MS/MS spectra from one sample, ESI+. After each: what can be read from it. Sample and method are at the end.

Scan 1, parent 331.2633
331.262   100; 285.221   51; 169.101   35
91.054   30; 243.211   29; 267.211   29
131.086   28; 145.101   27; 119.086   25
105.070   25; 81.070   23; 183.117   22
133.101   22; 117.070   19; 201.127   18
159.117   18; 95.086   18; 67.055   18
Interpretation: Composition C22H35O2+; not identified further. Confidence 1.00. Eluted at 7.5 min.

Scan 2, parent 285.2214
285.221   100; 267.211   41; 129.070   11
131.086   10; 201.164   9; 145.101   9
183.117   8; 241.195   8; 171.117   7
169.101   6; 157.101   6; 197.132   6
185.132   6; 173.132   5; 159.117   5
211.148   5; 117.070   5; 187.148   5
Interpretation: Main product ions: 267.211 C20H27+, 201.164 C15H21+, 183.117 C14H15+, 145.101 C11H13+, 131.086 C10H11+, 129.070 C10H9+. Composition C20H29O+; not identified further. Confidence 1.00. Possibly an in-source product of scan 1. Eluted at 7.5 min.

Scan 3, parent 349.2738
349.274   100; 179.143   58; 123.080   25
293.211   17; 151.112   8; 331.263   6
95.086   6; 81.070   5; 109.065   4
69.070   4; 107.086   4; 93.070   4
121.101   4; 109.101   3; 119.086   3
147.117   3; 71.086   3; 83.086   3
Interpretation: Fragments: 179.143 C12H19O+, 123.080 C8H11O+. Composition C22H37O3+; not identified further. Confidence 0.99. Eluted at 7.5 min.

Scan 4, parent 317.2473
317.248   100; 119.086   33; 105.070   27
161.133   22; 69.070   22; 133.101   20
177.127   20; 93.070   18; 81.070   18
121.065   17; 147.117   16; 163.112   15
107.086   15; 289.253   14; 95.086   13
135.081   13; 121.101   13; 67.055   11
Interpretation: Composition C21H33O2+; not identified further. Confidence 0.99. Eluted at 7.7 min.

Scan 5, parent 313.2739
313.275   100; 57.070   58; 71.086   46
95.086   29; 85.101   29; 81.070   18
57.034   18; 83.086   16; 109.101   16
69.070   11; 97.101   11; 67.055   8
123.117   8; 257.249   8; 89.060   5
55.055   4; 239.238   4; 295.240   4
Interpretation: Composition C19H37O3+; not identified further. Likely class: Glycerolipids. Confidence 1.00. Eluted at 7.7 min.

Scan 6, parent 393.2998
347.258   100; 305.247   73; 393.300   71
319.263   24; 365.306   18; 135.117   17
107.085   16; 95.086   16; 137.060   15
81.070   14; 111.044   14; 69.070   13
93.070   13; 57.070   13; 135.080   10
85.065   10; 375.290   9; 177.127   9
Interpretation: Composition C24H41O4+; not identified further. Confidence 0.92. Eluted at 7.8 min.

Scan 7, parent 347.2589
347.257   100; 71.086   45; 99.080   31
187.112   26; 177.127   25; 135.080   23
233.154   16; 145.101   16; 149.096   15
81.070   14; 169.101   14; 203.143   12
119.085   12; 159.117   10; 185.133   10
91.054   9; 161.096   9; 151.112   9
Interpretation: Composition C22H35O3+; not identified further. Confidence 1.00. Possibly an in-source product of scan 6. Eluted at 7.8 min.

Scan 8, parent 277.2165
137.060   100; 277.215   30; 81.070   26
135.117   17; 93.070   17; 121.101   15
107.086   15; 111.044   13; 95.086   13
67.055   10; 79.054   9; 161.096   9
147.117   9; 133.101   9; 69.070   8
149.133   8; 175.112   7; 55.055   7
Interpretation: Composition C18H29O2+; not identified further. Likely class: Fatty Acyls. Confidence 1.00. Eluted at 7.8 min.

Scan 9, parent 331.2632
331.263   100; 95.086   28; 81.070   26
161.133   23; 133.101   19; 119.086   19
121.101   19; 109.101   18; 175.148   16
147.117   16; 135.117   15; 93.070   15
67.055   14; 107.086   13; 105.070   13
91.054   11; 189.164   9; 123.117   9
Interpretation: Composition C22H35O2+; not identified further. Likely class: Fatty Acyls. Confidence 1.00. Eluted at 8.0 min.

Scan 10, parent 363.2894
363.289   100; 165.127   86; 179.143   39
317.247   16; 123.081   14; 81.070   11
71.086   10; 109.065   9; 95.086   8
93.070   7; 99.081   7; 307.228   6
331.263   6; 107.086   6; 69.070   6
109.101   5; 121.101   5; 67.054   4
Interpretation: Composition C23H39O3+; not identified further. Confidence 0.97. Eluted at 8.0 min.

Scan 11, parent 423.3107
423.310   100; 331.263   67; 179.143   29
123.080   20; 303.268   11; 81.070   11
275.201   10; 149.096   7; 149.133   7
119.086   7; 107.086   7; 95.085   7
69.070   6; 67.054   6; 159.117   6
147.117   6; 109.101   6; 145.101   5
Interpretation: Assigned ions: 331.263 C22H35O2+, 179.143 C12H19O+. Composition C25H43O5+; not identified further. Confidence 0.97. Eluted at 8.0 min.

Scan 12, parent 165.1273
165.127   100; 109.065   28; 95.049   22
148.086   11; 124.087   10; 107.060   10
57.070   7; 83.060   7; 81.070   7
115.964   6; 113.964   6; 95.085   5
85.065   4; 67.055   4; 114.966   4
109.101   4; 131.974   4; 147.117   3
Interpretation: Assigned ions: 109.065 C7H9O+, 95.085 C7H11+, 95.049 C6H7O+, 85.065 C5H9O+, 81.070 C6H9+, 57.070 C4H9+. Composition C11H17O+; not identified further. Confidence 0.99. Eluted at 8.1 min.

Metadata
Source given for the study: environmental samples
MS platform: Q Exactive
Method: C18 reversed-phase, positive mode, Q Exactive DDA
Project: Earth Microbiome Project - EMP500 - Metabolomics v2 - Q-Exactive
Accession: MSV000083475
